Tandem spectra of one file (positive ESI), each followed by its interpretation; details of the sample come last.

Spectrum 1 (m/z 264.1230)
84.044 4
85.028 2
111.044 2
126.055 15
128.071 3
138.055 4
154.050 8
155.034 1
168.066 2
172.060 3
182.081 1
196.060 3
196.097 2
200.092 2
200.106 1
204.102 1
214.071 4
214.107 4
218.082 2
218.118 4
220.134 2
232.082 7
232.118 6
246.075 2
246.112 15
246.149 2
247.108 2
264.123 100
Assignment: Ion formula C14H18NO4+; adduct and structure open. Confidence 1.00. Observed at 7.0 min.
Assigned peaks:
  84.044 C4H6NO+ (C10H12O3 lost)
  85.028 C4H5O2+ (C10H13NO2 lost)
  111.044 C6H7O2+ (C8H11NO2 lost)
  126.055 C6H8NO2+ (C8H10O2 lost)
  128.071 C6H10NO2+ (C8H8O2 lost)
  138.055 C7H8NO2+ (C7H10O2 lost)
  154.050 C7H8NO3+ (C7H10O lost)
  155.034 C7H7O4+ (C7H11N lost)
  168.066 C8H10NO3+ (C6H8O lost)
  172.060 C7H10NO4+ (C7H8 lost)
  182.081 C9H12NO3+ (C5H6O lost)
  196.060 C9H10NO4+ (C5H8 lost)
  196.097 C10H14NO3+ (C4H4O lost)
  200.092 C9H14NO4+ (C5H4 lost)
  200.106 C13H14NO+ (CH2O2 + H2O lost)
  204.102 C12H14NO2+ (C2H4O2 lost)
  214.107 C10H16NO4+ (C4H2 lost)
  218.082 C12H12NO3+ (C2H6O lost)
  218.118 C13H16NO2+ (CH2O2 lost)
  220.134 C13H18NO2+ (CO2 lost)
  246.112 C14H16NO3+ (H2O lost)
  264.123 C14H18NO4+ (precursor)

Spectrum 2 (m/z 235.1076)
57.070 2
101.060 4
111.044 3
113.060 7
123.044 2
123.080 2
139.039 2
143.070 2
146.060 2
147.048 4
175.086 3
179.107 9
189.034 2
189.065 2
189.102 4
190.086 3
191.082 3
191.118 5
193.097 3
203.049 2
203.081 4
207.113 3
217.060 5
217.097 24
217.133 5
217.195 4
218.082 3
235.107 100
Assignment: Ion formula C12H15N2O3+; adduct and structure open. Confidence 1.00. Observed at 7.0 min.
Assigned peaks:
  57.070 C4H9+ (C8H6N2O3 lost)
  101.060 C5H9O2+ (C7H6N2O lost)
  111.044 C6H7O2+ (C6H8N2O lost)
  113.060 C6H9O2+ (C6H6N2O lost)
  123.044 C7H7O2+ (C5H8N2O lost)
  123.080 C8H11O+ (C4H4N2O2 lost)
  139.039 C7H7O3+ (C5H8N2 lost)
  143.070 C7H11O3+ (C5H4N2 lost)
  146.060 C9H8NO+ (C3H7NO2 lost)
  175.086 C10H11N2O+ (C2H4O2 lost)
  179.107 C11H15O2+ (CN2O lost)
  189.065 C10H9N2O2+ (C2H6O lost)
  189.102 C11H13N2O+ (CH2O2 lost)
  190.086 C11H12NO2+ (CH3NO lost)
  191.082 C10H11N2O2+ (C2H4O lost)
  191.118 C11H15N2O+ (CO2 lost)
  193.097 C10H13N2O2+ (C2H2O lost)
  203.081 C11H11N2O2+ (CH4O lost)
  207.113 C11H15N2O2+ (CO lost)
  217.097 C12H13N2O2+ (H2O lost)
  218.082 C12H12NO3+ (NH3 lost)
  235.107 C12H15N2O3+ (precursor)

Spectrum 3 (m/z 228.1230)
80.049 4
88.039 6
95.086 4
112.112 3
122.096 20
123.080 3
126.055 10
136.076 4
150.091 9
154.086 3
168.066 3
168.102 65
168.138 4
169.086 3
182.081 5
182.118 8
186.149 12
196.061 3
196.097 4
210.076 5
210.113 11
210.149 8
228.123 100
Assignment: Ion formula C11H18NO4+; adduct and structure open. Likely class: Carboxylic acids and derivatives. Confidence 1.00. Observed at 7.1 min.
Assigned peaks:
  80.049 C5H6N+ (C6H12O4 lost)
  88.039 C3H6NO2+ (C8H12O2 lost)
  95.086 C7H11+ (C4H7NO4 lost)
  112.112 C7H14N+ (C4H4O4 lost)
  122.096 C8H12N+ (C3H6O4 lost)
  123.080 C8H11O+ (C3H7NO3 lost)
  126.055 C6H8NO2+ (C5H10O2 lost)
  136.076 C8H10NO+ (C3H8O3 lost)
  150.091 C9H12NO+ (C2H6O3 lost)
  154.086 C8H12NO2+ (C3H6O2 lost)
  168.066 C8H10NO3+ (C3H8O lost)
  168.102 C9H14NO2+ (C2H4O2 lost)
  169.086 C9H13O3+ (C2H5NO lost)
  182.081 C9H12NO3+ (C2H6O lost)
  182.118 C10H16NO2+ (CH2O2 lost)
  196.097 C10H14NO3+ (CH4O lost)
  210.113 C11H16NO3+ (H2O lost)
  228.123 C11H18NO4+ (precursor)

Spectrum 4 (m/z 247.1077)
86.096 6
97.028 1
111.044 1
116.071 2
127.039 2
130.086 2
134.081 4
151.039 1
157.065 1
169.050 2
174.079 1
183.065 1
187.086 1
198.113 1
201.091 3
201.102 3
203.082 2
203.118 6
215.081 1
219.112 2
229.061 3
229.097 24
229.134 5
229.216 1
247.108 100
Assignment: Ion formula C13H15N2O3+; adduct and structure open. Confidence 1.00. Observed at 7.1 min.
Assigned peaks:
  97.028 C5H5O2+ (C8H10N2O lost)
  111.044 C6H7O2+ (C7H8N2O lost)
  116.071 C5H10NO2+ (C8H5NO lost)
  127.039 C6H7O3+ (C7H8N2 lost)
  151.039 C8H7O3+ (C5H8N2 lost)
  157.065 C11H9O+ (C2H6N2O2 lost)
  187.086 C11H11N2O+ (C2H4O2 lost)
  201.102 C12H13N2O+ (CH2O2 lost)
  203.082 C11H11N2O2+ (C2H4O lost)
  203.118 C12H15N2O+ (CO2 lost)
  215.081 C12H11N2O2+ (CH4O lost)
  219.112 C12H15N2O2+ (CO lost)
  229.097 C13H13N2O2+ (H2O lost)
  247.108 C13H15N2O3+ (precursor)

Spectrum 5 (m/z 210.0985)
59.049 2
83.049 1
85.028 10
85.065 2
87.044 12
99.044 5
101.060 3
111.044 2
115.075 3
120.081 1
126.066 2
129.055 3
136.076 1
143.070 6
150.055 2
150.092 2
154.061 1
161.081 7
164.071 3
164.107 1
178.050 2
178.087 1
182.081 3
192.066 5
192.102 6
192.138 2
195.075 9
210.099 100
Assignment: Ion C8H12N5O2+, likely [M+H]+ of C8H11N5O2; structure open. Confidence 0.95. Observed at 6.9 min.
Assigned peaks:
  59.049 C3H7O+ (C5H5N5O lost)
  83.049 C5H7O+ (C3H5N5O lost)
  85.028 C4H5O2+ (C4H7N5 lost)
  85.065 C5H9O+ (C3H3N5O lost)
  87.044 C4H7O2+ (C4H5N5 lost)
  99.044 C5H7O2+ (C3H5N5 lost)
  101.060 C5H9O2+ (C3H3N5 lost)
  126.066 C5H8N3O+ (C3H4N2O lost)
  154.061 C6H8N3O2+ (C2H4N2 lost)
  195.075 C7H9N5O2+•
  210.099 C8H12N5O2+ (precursor)

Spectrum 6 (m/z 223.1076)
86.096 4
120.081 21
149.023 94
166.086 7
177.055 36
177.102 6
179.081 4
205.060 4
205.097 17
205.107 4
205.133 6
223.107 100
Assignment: Ion C11H15N2O3+, likely [M+H]+ of C11H14N2O3; structure open. Confidence 0.93. Observed at 7.1 min.
Assigned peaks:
  86.096 C5H12N+ (C6H3NO3 lost)
  120.081 C8H10N+ (C3H5NO3 lost)
  149.023 C8H5O3+ (C3H10N2 lost)
  166.086 C9H12NO2+ (C2H3NO lost)
  177.055 C10H9O3+ (CH6N2 lost)
  177.102 C10H13N2O+ (CH2O2 lost)
  179.081 C9H11N2O2+ (C2H4O lost)
  205.097 C11H13N2O2+ (H2O lost)
  223.107 C11H15N2O3+ (precursor)

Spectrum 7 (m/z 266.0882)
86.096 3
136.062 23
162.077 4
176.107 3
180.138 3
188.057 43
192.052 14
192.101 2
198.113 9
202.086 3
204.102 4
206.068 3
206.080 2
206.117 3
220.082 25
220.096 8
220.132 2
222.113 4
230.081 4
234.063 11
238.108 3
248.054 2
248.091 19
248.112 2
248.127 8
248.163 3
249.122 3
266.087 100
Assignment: Ion C10H12N5O4+, likely [M+H]+ of C10H11N5O4; structure open. Likely class: Carboxylic acids and derivatives. Confidence 0.94. Observed at 7.1 min.
Structure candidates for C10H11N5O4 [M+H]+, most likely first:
  0.10 COC(=O)CC(Nc1ncnc2nc[nH]c12)C(=O)O (in silico)
  0.04 2-(7H-purin-6-ylamino)pentanedioic acid, O=C(O)CCC(Nc1ncnc2nc[nH]c12)C(=O)O
  0.86 none of these
Assigned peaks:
  136.062 C5H6N5+ (C5H6O4 lost)
  162.077 C7H8N5+ (C3H4O4 lost)
  188.057 C8H6N5O+ (C2H6O3 lost)
  192.052 C7H6N5O2+ (C3H6O2 lost)
  206.068 C8H8N5O2+ (C2H4O2 lost)
  220.082 C9H10N5O2+ (CH2O2 lost)
  234.063 C9H8N5O3+ (CH4O lost)
  266.087 C10H12N5O4+ (precursor)

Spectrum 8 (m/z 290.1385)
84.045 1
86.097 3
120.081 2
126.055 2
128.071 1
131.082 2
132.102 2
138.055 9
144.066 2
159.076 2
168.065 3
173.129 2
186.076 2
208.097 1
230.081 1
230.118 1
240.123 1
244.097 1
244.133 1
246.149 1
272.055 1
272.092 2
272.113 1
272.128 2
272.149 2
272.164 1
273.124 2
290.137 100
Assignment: No annotation. Observed at 7.1 min.

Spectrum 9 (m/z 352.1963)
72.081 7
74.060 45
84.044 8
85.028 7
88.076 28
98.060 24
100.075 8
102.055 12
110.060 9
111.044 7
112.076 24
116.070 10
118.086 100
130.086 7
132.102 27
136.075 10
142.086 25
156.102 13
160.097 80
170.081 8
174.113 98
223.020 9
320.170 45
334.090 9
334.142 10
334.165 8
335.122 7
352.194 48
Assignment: Ion C15H30NO8+, likely [M+H]+ of C15H29NO8; structure open. Likely class: Organooxygen compounds. Confidence 0.95. Observed at 6.9 min.
Assigned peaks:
  72.081 C4H10N+
  74.060 C3H8NO+
  84.044 C4H6NO+
  85.028 C4H5O2+
  88.076 C4H10NO+
  98.060 C5H8NO+
  100.075 C5H10NO+
  102.055 C4H8NO2+
  110.060 C6H8NO+
  111.044 C6H7O2+
  112.076 C6H10NO+
  116.070 C5H10NO2+
  118.086 C5H12NO2+
  130.086 C6H12NO2+
  132.102 C6H14NO2+
  136.075 C8H10NO+
  142.086 C7H12NO2+
  156.102 C8H14NO2+ (C7H16O6 lost)
  160.097 C7H14NO3+ (C8H16O5 lost)
  170.081 C8H12NO3+ (C7H18O5 lost)
  174.113 C8H16NO3+ (C7H14O5 lost)
  320.170 C14H26NO7+ (CH4O lost)
  352.194 C15H30NO8+ (precursor)

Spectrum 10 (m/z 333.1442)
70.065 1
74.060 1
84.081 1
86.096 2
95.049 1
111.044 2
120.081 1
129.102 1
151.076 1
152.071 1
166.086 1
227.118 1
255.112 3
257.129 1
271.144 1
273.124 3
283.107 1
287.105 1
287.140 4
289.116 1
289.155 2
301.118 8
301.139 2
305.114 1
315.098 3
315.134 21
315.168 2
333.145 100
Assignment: Ion C17H21N2O5+, likely [M+H]+ of C17H20N2O5; structure open. Confidence 0.83. Observed at 7.1 min.
Assigned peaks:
  70.065 C4H8N+
  74.060 C3H8NO+
  84.081 C5H10N+
  86.096 C5H12N+
  95.049 C6H7O+
  111.044 C6H7O2+
  120.081 C8H10N+
  129.102 C6H13N2O+
  151.076 C9H11O2+ (C8H10N2O3 lost)
  152.071 C8H10NO2+ (C9H11NO3 lost)
  166.086 C9H12NO2+ (C8H9NO3 lost)
  227.118 C14H15N2O+ (C3H6O4 lost)
  255.112 C15H15N2O2+ (C2H6O3 lost)
  257.129 C15H17N2O2+ (C2H4O3 lost)
  271.144 C16H19N2O2+ (CH2O3 lost)
  273.124 C15H17N2O3+ (C2H4O2 lost)
  283.107 C16H15N2O3+ (CH6O2 lost)
  287.140 C16H19N2O3+ (CH2O2 lost)
  289.155 C16H21N2O3+ (CO2 lost)
  301.118 C16H17N2O4+ (CH4O lost)
  305.114 C15H17N2O5+ (C2H4 lost)
  315.134 C17H19N2O4+ (H2O lost)
  333.145 C17H21N2O5+ (precursor)

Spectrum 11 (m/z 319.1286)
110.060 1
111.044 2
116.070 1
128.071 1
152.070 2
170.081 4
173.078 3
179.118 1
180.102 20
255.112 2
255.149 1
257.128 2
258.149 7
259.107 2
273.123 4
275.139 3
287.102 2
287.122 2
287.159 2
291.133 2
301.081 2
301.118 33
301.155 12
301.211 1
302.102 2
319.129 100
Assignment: Ion formula C16H19N2O5+; adduct and structure open. Confidence 1.00. Observed at 7.1 min.
Assigned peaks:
  110.060 C6H8NO+
  111.044 C6H7O2+
  116.070 C5H10NO2+
  128.071 C6H10NO2+ (C10H9NO3 lost)
  152.070 C8H10NO2+ (C8H9NO3 lost)
  170.081 C8H12NO3+ (C8H7NO2 lost)
  179.118 C10H15N2O+ (C6H4O4 lost)
  180.102 C10H14NO2+ (C6H5NO3 lost)
  255.112 C15H15N2O2+ (CH2O2 + H2O lost)
  257.128 C15H17N2O2+ (CH2O3 lost)
  273.123 C15H17N2O3+ (CH2O2 lost)
  275.139 C15H19N2O3+ (CO2 lost)
  287.102 C15H15N2O4+ (CH4O lost)
  291.133 C15H19N2O4+ (CO lost)
  301.118 C16H17N2O4+ (H2O lost)
  302.102 C16H16NO5+ (NH3 lost)
  319.129 C16H19N2O5+ (precursor)

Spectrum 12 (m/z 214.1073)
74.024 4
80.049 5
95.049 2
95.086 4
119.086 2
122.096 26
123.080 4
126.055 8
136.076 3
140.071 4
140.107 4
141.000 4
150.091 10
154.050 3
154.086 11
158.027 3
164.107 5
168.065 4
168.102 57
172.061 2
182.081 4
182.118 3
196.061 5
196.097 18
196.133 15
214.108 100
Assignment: C10H15NO4, [M+H]+: kainic acid or an isomer (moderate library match). C=C(C)C1CNC(C(=O)O)C1CC(=O)O. Observed at 6.9 min.
Assigned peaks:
  74.024 C2H4NO2+ (C8H12O2 lost)
  80.049 C5H6N+ (C5H10O4 lost)
  95.086 C7H11+ (C3H5NO4 lost)
  122.096 C8H12N+ (C2H4O4 lost)
  123.080 C8H11O+ (C2H5NO3 lost)
  126.055 C6H8NO2+ (C4H8O2 lost)
  150.091 C9H12NO+ (CH2O2 + H2O lost)
  154.086 C8H12NO2+ (C2H4O2 lost)
  168.102 C9H14NO2+ (CH2O2 lost)
  196.097 C10H14NO3+ (H2O lost)
  214.108 C10H16NO4+ (precursor)

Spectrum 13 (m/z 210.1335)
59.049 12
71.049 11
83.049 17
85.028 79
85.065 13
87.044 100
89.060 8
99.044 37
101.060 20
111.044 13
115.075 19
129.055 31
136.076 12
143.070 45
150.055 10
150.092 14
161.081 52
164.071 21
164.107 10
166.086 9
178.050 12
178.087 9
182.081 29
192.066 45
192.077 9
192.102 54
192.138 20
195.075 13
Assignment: Ion C8H20NO5+, likely [M+NH4]+ of C8H16O5; structure open. Confidence 0.96. Observed at 6.9 min.
Assigned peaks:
  59.049 C3H7O+ (C5H13NO4 lost)
  71.049 C4H7O+ (C4H13NO4 lost)
  83.049 C5H7O+ (C3H13NO4 lost)
  85.028 C4H5O2+ (C4H15NO3 lost)
  85.065 C5H9O+ (C3H11NO4 lost)
  87.044 C4H7O2+ (C4H13NO3 lost)
  89.060 C4H9O2+ (C4H11NO3 lost)
  99.044 C5H7O2+ (C3H13NO3 lost)
  101.060 C5H9O2+ (C3H11NO3 lost)
  111.044 C6H7O2+ (C2H13NO3 lost)
  115.075 C6H11O2+ (C2H9NO3 lost)
  129.055 C6H9O3+ (C2H11NO2 lost)
  143.070 C7H11O3+ (CH9NO2 lost)
  161.081 C7H13O4+ (CH7NO lost)

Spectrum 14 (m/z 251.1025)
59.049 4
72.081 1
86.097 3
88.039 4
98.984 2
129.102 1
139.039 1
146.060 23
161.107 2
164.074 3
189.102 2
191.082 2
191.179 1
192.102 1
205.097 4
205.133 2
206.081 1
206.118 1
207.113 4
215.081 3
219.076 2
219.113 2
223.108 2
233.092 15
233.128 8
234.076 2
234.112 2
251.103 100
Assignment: Ion formula C12H15N2O4+; adduct and structure open. Confidence 0.98. Observed at 7.1 min.
Assigned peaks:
  59.049 C3H7O+ (C9H8N2O3 lost)
  72.081 C4H10N+ (C8H5NO4 lost)
  88.039 C3H6NO2+ (C9H9NO2 lost)
  139.039 C7H7O3+ (C5H8N2O lost)
  146.060 C9H8NO+ (C3H7NO3 lost)
  161.107 C10H13N2+ (C2H2O4 lost)
  189.102 C11H13N2O+ (CH2O3 lost)
  191.082 C10H11N2O2+ (C2H4O2 lost)
  192.102 C11H14NO2+ (CHNO2 lost)
  205.097 C11H13N2O2+ (CH2O2 lost)
  206.081 C11H12NO3+ (CH3NO lost)
  207.113 C11H15N2O2+ (CO2 lost)
  215.081 C12H11N2O2+ (2 H2O lost)
  219.076 C11H11N2O3+ (CH4O lost)
  223.108 C11H15N2O3+ (CO lost)
  233.092 C12H13N2O3+ (H2O lost)
  234.076 C12H12NO4+ (NH3 lost)
  251.103 C12H15N2O4+ (precursor)

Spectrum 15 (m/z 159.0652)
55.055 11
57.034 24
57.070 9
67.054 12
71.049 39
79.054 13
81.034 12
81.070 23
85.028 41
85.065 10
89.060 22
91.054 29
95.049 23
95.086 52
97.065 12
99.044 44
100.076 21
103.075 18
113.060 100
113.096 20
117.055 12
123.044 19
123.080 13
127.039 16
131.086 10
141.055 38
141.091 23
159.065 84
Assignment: Ion formula C7H11O4+; adduct and structure open. Confidence 1.00. Observed at 6.9 min.
Assigned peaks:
  55.055 C4H7+ (C3H4O4 lost)
  57.034 C3H5O+ (C4H6O3 lost)
  57.070 C4H9+ (C3H2O4 lost)
  67.054 C5H7+ (C2H4O4 lost)
  71.049 C4H7O+ (C3H4O3 lost)
  79.054 C6H7+ (CH4O4 lost)
  81.034 C5H5O+ (C2H6O3 lost)
  81.070 C6H9+ (CH2O4 lost)
  85.028 C4H5O2+ (C3H6O2 lost)
  85.065 C5H9O+ (C2H2O3 lost)
  89.060 C4H9O2+ (C3H2O2 lost)
  95.049 C6H7O+ (CH2O2 + H2O lost)
  97.065 C6H9O+ (CH2O3 lost)
  99.044 C5H7O2+ (C2H4O2 lost)
  103.075 C5H11O2+ (C2O2 lost)
  113.060 C6H9O2+ (CH2O2 lost)
  117.055 C5H9O3+ (C2H2O lost)
  123.044 C7H7O2+ (2 H2O lost)
  127.039 C6H7O3+ (CH4O lost)
  141.055 C7H9O3+ (H2O lost)
  159.065 C7H11O4+ (precursor)

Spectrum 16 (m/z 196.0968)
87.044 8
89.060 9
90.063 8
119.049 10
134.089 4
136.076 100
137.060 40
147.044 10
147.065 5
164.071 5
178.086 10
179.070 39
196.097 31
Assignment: C10H13NO3, [M+H]+: Tyrosine methyl ester or an isomer (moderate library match). c1(CC(N)C(=O)OC)ccc(O)cc1 May be an in-source fragment of scan 12. Observed at 6.9 min.
Assigned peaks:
  119.049 C8H7O+ (C2H7NO2 lost)
  136.076 C8H10NO+ (C2H4O2 lost)
  137.060 C8H9O2+ (C2H5NO lost)
  147.044 C9H7O2+ (CH7NO lost)
  179.070 C10H11O3+ (NH3 lost)
  196.097 C10H14NO3+ (precursor)

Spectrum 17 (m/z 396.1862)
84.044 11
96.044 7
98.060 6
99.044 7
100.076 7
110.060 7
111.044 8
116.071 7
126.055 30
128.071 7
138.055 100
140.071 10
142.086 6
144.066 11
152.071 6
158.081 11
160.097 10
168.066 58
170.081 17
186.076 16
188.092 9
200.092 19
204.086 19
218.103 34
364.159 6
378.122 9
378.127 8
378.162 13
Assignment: Ion C16H30NO10+, likely [M+H]+ of C16H29NO10; structure open. Confidence 0.93. Observed at 7.0 min.
Assigned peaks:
  84.044 C4H6NO+
  96.044 C5H6NO+
  98.060 C5H8NO+
  99.044 C5H7O2+
  100.076 C5H10NO+
  110.060 C6H8NO+
  111.044 C6H7O2+
  116.071 C5H10NO2+
  126.055 C6H8NO2+
  128.071 C6H10NO2+
  138.055 C7H8NO2+
  140.071 C7H10NO2+
  142.086 C7H12NO2+
  144.066 C6H10NO3+
  152.071 C8H10NO2+
  158.081 C7H12NO3+
  160.097 C7H14NO3+
  168.066 C8H10NO3+
  170.081 C8H12NO3+
  186.076 C8H12NO4+
  188.092 C8H14NO4+
  200.092 C9H14NO4+ (C7H16O6 lost)
  204.086 C8H14NO5+ (C8H16O5 lost)
  218.103 C9H16NO5+ (C7H14O5 lost)

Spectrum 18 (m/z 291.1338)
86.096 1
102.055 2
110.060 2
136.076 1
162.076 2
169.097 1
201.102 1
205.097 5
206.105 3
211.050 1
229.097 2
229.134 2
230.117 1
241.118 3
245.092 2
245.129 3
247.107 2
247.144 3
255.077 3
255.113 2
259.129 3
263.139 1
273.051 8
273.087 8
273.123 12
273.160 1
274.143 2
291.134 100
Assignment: Ion formula C15H19N2O4+; adduct and structure open. Confidence 0.97. Observed at 7.0 min.
Assigned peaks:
  86.096 C5H12N+
  102.055 C4H8NO2+ (C11H11NO2 lost)
  110.060 C6H8NO+ (C9H11NO3 lost)
  136.076 C8H10NO+ (C7H9NO3 lost)
  162.076 C6H12NO4+ (C9H7N lost)
  169.097 C8H13N2O2+ (C7H6O2 lost)
  201.102 C12H13N2O+ (C3H6O3 lost)
  205.097 C11H13N2O2+ (C4H6O2 lost)
  206.105 C11H14N2O2+•
  211.050 C12H7N2O2+ (C3H12O2 lost)
  229.097 C13H13N2O2+ (C2H6O2 lost)
  229.134 C14H17N2O+ (CH2O3 lost)
  230.117 C14H16NO2+ (CH3NO2 lost)
  241.118 C11H17N2O4+ (C4H2 lost)
  245.092 C13H13N2O3+ (C2H6O lost)
  245.129 C14H17N2O2+ (CH2O2 lost)
  247.107 C13H15N2O3+ (C2H4O lost)
  247.144 C14H19N2O2+ (CO2 lost)
  255.113 C15H15N2O2+ (2 H2O lost)
  263.139 C14H19N2O3+ (CO lost)
  273.123 C15H17N2O3+ (H2O lost)
  291.134 C15H19N2O4+ (precursor)

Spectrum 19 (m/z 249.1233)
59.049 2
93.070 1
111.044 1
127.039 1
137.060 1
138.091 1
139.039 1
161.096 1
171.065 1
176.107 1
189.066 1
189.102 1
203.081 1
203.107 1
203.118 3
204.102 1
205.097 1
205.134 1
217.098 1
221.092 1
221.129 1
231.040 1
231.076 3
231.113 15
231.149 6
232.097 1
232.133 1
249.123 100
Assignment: Ion formula C13H17N2O3+; adduct and structure open. Confidence 0.96. Observed at 7.1 min.
Assigned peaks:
  59.049 C3H7O+ (C10H10N2O2 lost)
  93.070 C7H9+ (C6H8N2O3 lost)
  111.044 C6H7O2+ (C7H10N2O lost)
  127.039 C6H7O3+ (C7H10N2 lost)
  137.060 C8H9O2+ (C5H8N2O lost)
  138.091 C8H12NO+ (C5H5NO2 lost)
  139.039 C7H7O3+ (C6H10N2 lost)
  161.096 C11H13O+ (C2H4N2O2 lost)
  176.107 C11H14NO+ (C2H3NO2 lost)
  189.066 C10H9N2O2+ (C3H8O lost)
  189.102 C11H13N2O+ (C2H4O2 lost)
  203.081 C11H11N2O2+ (C2H6O lost)
  203.118 C12H15N2O+ (CH2O2 lost)
  204.102 C12H14NO2+ (CH3NO lost)
  205.097 C11H13N2O2+ (C2H4O lost)
  205.134 C12H17N2O+ (CO2 lost)
  217.098 C12H13N2O2+ (CH4O lost)
  221.092 C11H13N2O3+ (C2H4 lost)
  221.129 C12H17N2O2+ (CO lost)
  231.113 C13H15N2O2+ (H2O lost)
  232.097 C13H14NO3+ (NH3 lost)
  249.123 C13H17N2O3+ (precursor)

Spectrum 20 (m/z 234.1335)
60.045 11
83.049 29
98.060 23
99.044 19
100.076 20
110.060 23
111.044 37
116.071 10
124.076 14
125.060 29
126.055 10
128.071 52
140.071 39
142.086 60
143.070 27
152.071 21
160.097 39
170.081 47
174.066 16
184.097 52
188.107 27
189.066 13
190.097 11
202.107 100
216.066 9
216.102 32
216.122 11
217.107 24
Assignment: Ion C10H20NO5+, likely [M+H]+ of C10H19NO5; structure open. Confidence 0.94. Observed at 7.2 min.
Assigned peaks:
  60.045 C2H6NO+ (C8H14O4 lost)
  83.049 C5H7O+ (C5H13NO4 lost)
  98.060 C5H8NO+ (C5H12O4 lost)
  99.044 C5H7O2+ (C5H13NO3 lost)
  100.076 C5H10NO+ (C5H10O4 lost)
  110.060 C6H8NO+ (C4H12O4 lost)
  111.044 C6H7O2+ (C4H13NO3 lost)
  116.071 C5H10NO2+ (C5H10O3 lost)
  124.076 C7H10NO+ (C3H10O4 lost)
  125.060 C7H9O2+ (C3H11NO3 lost)
  126.055 C6H8NO2+ (C4H12O3 lost)
  128.071 C6H10NO2+ (C4H10O3 lost)
  140.071 C7H10NO2+ (C3H10O3 lost)
  142.086 C7H12NO2+ (C3H8O3 lost)
  143.070 C7H11O3+ (C3H9NO2 lost)
  152.071 C8H10NO2+ (C2H10O3 lost)
  160.097 C7H14NO3+ (C3H6O2 lost)
  170.081 C8H12NO3+ (C2H8O2 lost)
  184.097 C9H14NO3+ (CH6O2 lost)
  202.107 C9H16NO4+ (CH4O lost)
  217.107 C10H17O5+ (NH3 lost)

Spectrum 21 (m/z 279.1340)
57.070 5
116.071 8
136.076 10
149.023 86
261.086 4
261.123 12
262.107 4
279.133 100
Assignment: Ion formula C14H19N2O4+; adduct and structure open. Confidence 0.99. Observed at 6.9 min.
Assigned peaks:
  57.070 C4H9+
  116.071 C5H10NO2+ (C9H9NO2 lost)
  136.076 C8H10NO+ (C6H9NO3 lost)
  149.023 C8H5O3+ (C6H14N2O lost)
  261.123 C14H17N2O3+ (H2O lost)
  262.107 C14H16NO4+ (NH3 lost)
  279.133 C14H19N2O4+ (precursor)

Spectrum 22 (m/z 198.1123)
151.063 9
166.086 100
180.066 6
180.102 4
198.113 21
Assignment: Ion C10H16NO3+, likely [M+H]+ of C10H15NO3; structure open. Confidence 0.96. Observed at 7.2 min.
Assigned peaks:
  166.086 C9H12NO2+ (CH4O lost)
  180.102 C10H14NO2+ (H2O lost)
  198.113 C10H16NO3+ (precursor)

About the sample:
Source given for the study: environmental samples
Method: laboratory 24
Extract: PPL solid-phase extraction
Material: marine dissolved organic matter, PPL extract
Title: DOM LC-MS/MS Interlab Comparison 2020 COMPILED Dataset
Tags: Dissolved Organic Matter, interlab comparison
